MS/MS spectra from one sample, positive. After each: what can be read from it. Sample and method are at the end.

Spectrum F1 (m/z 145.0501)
  99.044: 100 C5H7O2+ loss of CH2O2
  71.050: 32 C4H7O+ loss of C2H2O3
  127.039: 22 C6H7O3+ loss of H2O
  121.966: 17
  81.034: 12 C5H5O+ loss of CH2O2 + H2O
  145.049: 12 C6H9O4+ precursor
  98.060: 11
  72.081: 9
  84.081: 8
  123.964: 7
  85.029: 7 C4H5O2+ loss of C2H4O2
  86.097: 7
  122.019: 7
  100.048: 7
  53.039: 7 C4H5+ loss of C2H4O4
  84.045: 6
  62.930: 6
  55.018: 5 C3H3O+ loss of C3H6O3
  70.066: 5
  57.034: 5 C3H5O+ loss of C3H4O3
Call: Ion formula C6H9O4+; adduct and structure open. (p = 1.00). It comes off at 123 s.

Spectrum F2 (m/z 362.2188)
  362.216: 100 C17H32NO7+ precursor
  85.029: 71 C4H5O2+
  95.086: 47 C7H11+
  165.091: 23 C10H13O2+
  137.096: 20 C9H13O+
  60.081: 15 C3H10N+
  70.066: 13 C4H8N+
  239.127: 12
  109.101: 11 C8H13+
  139.075: 10 C8H11O2+
  86.097: 7 C5H12N+
  84.081: 7 C5H10N+
  155.106: 6 C9H15O2+
  67.055: 6 C5H7+
  201.112: 6 C10H17O4+
  144.102: 5 C7H14NO2+
  183.101: 5 C10H15O3+
  72.081: 5 C4H10N+
  129.102: 4
  81.070: 4 C6H9+
  93.070: 4 C7H9+
  96.089: 4
Call: Lipid CAR 10:1;O3 (C17H31NO7, [M+H]+); chains and positions are not fixed. (p = 0.97). It comes off at 131 s.

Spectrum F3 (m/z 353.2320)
  101.060: 100 C5H9O2+
  111.044: 84 C6H7O2+
  55.055: 78 C4H7+
  83.050: 61 C5H7O+
  317.210: 54 C20H29O3+ loss of 2 H2O
  91.055: 45 C7H7+
  129.055: 42 C6H9O3+
  93.070: 38 C7H9+
  119.086: 35 C9H11+
  181.086: 30 C10H13O3+
  335.220: 28
  189.163: 27 C14H21+
  105.070: 27 C8H9+
  67.055: 26 C5H7+
  71.086: 26 C5H11+
  81.070: 23 C6H9+
  79.055: 23 C6H7+
  157.101: 22 C12H13+
  131.085: 21 C10H11+
  353.231: 20 C20H33O5+ precursor
  299.199: 19
  69.070: 19 C5H9+
Call: Ion formula C20H33O5+; adduct and structure open. (p = 1.00). It comes off at 150 s.

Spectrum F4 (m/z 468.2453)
  70.066: 100 C4H8N+
  84.081: 34 C5H10N+
  468.245: 18 C21H34N5O7+ precursor
  155.081: 17 C7H11N2O2+
  129.102: 17 C6H13N2O+
  152.057: 16
  84.045: 15 C4H6NO+
  127.087: 14 C6H11N2O+
  353.181: 12 C16H25N4O5+
  136.062: 12
  116.071: 12 C5H10NO2+
  110.071: 10 C5H8N3+
  112.051: 9 C4H6N3O+
  199.107: 8 C9H15N2O3+
  335.171: 8 C16H23N4O4+
  72.081: 7 C4H10N+
  171.112: 6 C8H15N2O2+
  81.034: 5 C5H5O+
  74.061: 5 C3H8NO+
  86.097: 5 C5H12N+
  102.055: 4 C4H8NO2+
  71.069: 4
Call: C21H34N5O7+; most likely C21H33N5O7 as [M+H]+. No structure assigned. Likely class: Polypeptides. (p = 0.93). It comes off at 117 s.
Ranked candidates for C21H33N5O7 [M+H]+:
- CC(O)C(NC(=O)C1CCCN1C(=O)CNC(=O)C1CCCN1)C(=O)N1CCCC1C(=O)O (in silico), p=19%
- something else, p=81%

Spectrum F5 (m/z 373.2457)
  86.097: 100 C5H12N+
  70.066: 43 C4H8N+
  143.118: 31 C7H15N2O+
  72.081: 24 C4H10N+
  203.139: 21 C9H19N2O3+
  84.081: 16 C5H10N+
  84.045: 15 C4H6NO+
  132.102: 14 C6H14NO2+
  215.139: 13 C10H19N2O3+
  243.133: 12
  171.112: 12 C8H15N2O2+
  120.081: 9 C8H10N+
  102.055: 9 C4H8NO2+
  242.149: 8 C11H20N3O3+
  129.102: 8 C6H13N2O+
  85.029: 8 C4H5O2+
  69.071: 7 C5H9+
  81.070: 6 C6H9+
  55.055: 5 C4H7+
  79.055: 5 C6H7+
  75.056: 5 C2H7N2O+
  116.071: 5 C5H10NO2+
Call: C17H33N4O5+; most likely C17H32N4O5 as [M+H]+. No structure assigned. (p = 0.96). It comes off at 141 s.

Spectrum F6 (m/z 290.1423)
  290.141: 100 C13H24NO4S+ precursor
  93.070: 23 C7H9+
  273.115: 23 C13H21O4S+ loss of NH3
  67.055: 18 C5H7+
  109.101: 18 C8H13+
  212.110: 17
  154.122: 16 C9H16NO+
  58.996: 14 C2H3S+
  86.006: 13 C3H4NS+
  91.054: 13 C7H7+
  107.086: 12 C8H11+
  97.011: 12 C5H5S+
  79.055: 12 C6H7+
  132.011: 11 C4H6NO2S+
  56.050: 11 C3H6N+
  81.070: 10 C6H9+
  69.070: 9 C5H9+
  76.022: 9 C2H6NS+
  186.148: 9 C10H20NO2+
  258.115: 9
  95.086: 9 C7H11+
  135.080: 9 C9H11O+
Call: Ion formula probably C13H24NO4S+. (p = 0.64). It comes off at 147 s.

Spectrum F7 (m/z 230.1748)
  212.164: 100 C12H22NO2+ loss of H2O
  166.159: 19 C11H20N+ loss of CH2O2 + H2O
  69.070: 19 C5H9+
  149.132: 17 C11H17+ loss of CH7NO3
  83.086: 17 C6H11+
  213.167: 13
  81.070: 13 C6H9+
  93.070: 12 C7H9+
  107.086: 9 C8H11+
  67.055: 9 C5H7+
  55.055: 8 C4H7+
  167.143: 7 C11H19O+ loss of CH5NO2
  97.065: 7 C6H9O+
  194.154: 6 C12H20NO+ loss of 2 H2O
  95.086: 6 C7H11+
  184.169: 5 C11H22NO+ loss of CH2O2
  111.081: 5 C7H11O+
  121.101: 5 C9H13+
  57.071: 5 C4H9+
  79.055: 5 C6H7+
  109.101: 4 C8H13+
Call: C12H24NO3+; most likely C12H23NO3 as [M+H]+. No structure assigned. Likely class: Fatty Acyls. (p = 0.95). It comes off at 152 s.
Ranked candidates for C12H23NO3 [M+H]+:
- 12-amino-12-oxododecanoic acid, NC(=O)CCCCCCCCCCC(=O)O (in silico), p=21%
- something else, p=79%

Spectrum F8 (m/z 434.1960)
  159.084: 100 C8H15OS+
  287.142: 90 C13H23N2O3S+
  76.022: 69 C2H6NS+
  179.048: 37 C5H11N2O3S+
  127.112: 26 C8H15O+
  162.022: 25 C5H8NO3S+
  84.045: 23 C4H6NO+
  202.126: 21 C10H20NOS+
  359.163: 19 C16H27N2O5S+ loss of C2H5NO2
  305.152: 16 C13H25N2O4S+
  89.006: 13 C3H5OS+
  99.081: 13 C6H11O+
  67.055: 12 C5H7+
  71.086: 12 C5H11+
  109.101: 12 C8H13+
  116.017: 12 C4H6NOS+
  86.097: 11 C5H12N+
  70.066: 11 C4H8N+
  58.996: 10 C2H3S+
  288.148: 10 C16H20N2O3+•
  434.194: 9 C18H32N3O7S+ precursor
  130.050: 8 C5H8NO3+
Call: C18H32N3O7S+; most likely C18H31N3O7S as [M+H]+. No structure assigned. Likely class: Carboxylic acids and derivatives. (p = 0.97). It comes off at 145 s.
Ranked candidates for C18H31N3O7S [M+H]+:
- CCCCCC(=O)CCSCC(NC(=O)CCC(N)C(=O)O)C(=O)NCC(=O)O (in silico), p=21%
- something else, p=79%

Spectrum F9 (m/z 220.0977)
  220.096: 100 C12H14NO3+ precursor
  105.070: 89 C8H9+
  174.091: 85 C11H12NO+ loss of CH2O2
  120.081: 27 C8H10N+
  103.054: 19 C8H7+
  156.081: 19 C11H10N+ loss of CH2O2 + H2O
  129.070: 18 C10H9+ loss of C2H5NO3
  91.055: 18 C7H7+
  107.049: 18 C7H7O+
  146.096: 18 C10H12N+ loss of C2H2O3
  130.065: 16 C9H8N+ loss of C3H6O3
  79.055: 15 C6H7+
  175.095: 9
  131.049: 7 C9H7O+ loss of C3H7NO2
  72.045: 7 C3H6NO+
  106.073: 7
  144.081: 7 C10H10N+ loss of C2H4O3
  68.050: 6 C4H6N+
  192.102: 5 C11H14NO2+ loss of CO
  200.128: 5
  90.055: 5 C3H8NO2+
  93.070: 5 C7H9+
Call: Ion formula C12H14NO3+; adduct and structure open. Likely class: Carboxylic acids and derivatives. (p = 0.99). It comes off at 143 s.

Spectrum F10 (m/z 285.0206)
  156.011: 100 C6H6NO2S+
  108.045: 65 C6H6NO+
  92.050: 31 C6H6N+
  285.020: 26 C10H10ClN4O2S+ precursor
  68.050: 10 C4H6N+
  65.039: 9 C5H5+
  110.060: 9 C6H8NO+
  130.016: 7 C4H5ClN3+
  157.015: 5
Call: [M+H]+ of Sulfachloropyridazine (C10H9ClN4O2S); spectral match. c1(NS(=O)(=O)c2ccc(N)cc2)ccc(Cl)nn1 Could also be Sulfaclozine (Nc1ccc(S(=O)(=O)Nc2cncc(Cl)n2)cc1). Belongs to Benzene and substituted derivatives. It comes off at 148 s.

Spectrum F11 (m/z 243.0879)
  243.087: 100 C12H11N4O2+ precursor
  172.087: 37 C10H10N3+ loss of C2HNO2
  216.076: 26 C11H10N3O2+ loss of HCN
  198.066: 14 C11H8N3O+ loss of CH3NO
  200.082: 5 C11H10N3O+ loss of HNCO
  145.076: 4 C9H9N2+ loss of C3H2N2O2
  170.071: 4 C10H8N3+ loss of C2H3NO2
  173.090: 4
  217.080: 3
  199.070: 2
Call: [M+H]+ of lumichrome (C12H10N4O2); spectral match. Cc1cc2nc3[nH]c(=O)[nH]c(=O)c3nc2cc1C. Class: Organoheterocyclic compounds > Pteridines and derivatives. It comes off at 145 s.

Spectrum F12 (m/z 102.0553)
  85.029: 100 C4H5O2+ loss of NH3
  102.055: 29 C4H8NO2+ precursor
  56.965: 22
  58.066: 16 C3H8N+ loss of CO2
  56.050: 15 C3H6N+ loss of CH2O2
  60.045: 15 C2H6NO+ loss of C2H2O
  84.045: 13 C4H6NO+ loss of H2O
  79.018: 12
  57.034: 12 C3H5O+ loss of CH3NO
  100.076: 9
  88.023: 6
  86.032: 5
  86.060: 4
Call: Ion formula C4H8NO2+; adduct and structure open. (p = 0.92). It comes off at 151 s.

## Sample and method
Organism or sample type: Mus musculus
Acquired on: Q Exactive Plus
Study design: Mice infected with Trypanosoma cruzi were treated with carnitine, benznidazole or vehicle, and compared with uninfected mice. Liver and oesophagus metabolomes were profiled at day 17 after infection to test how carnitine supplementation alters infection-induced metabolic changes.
Treatment: infected, vehicle (water)
Time: 17 days after infection
Strain: C3H/HeJ
Material: liver
Health: acute Chagas disease
Method: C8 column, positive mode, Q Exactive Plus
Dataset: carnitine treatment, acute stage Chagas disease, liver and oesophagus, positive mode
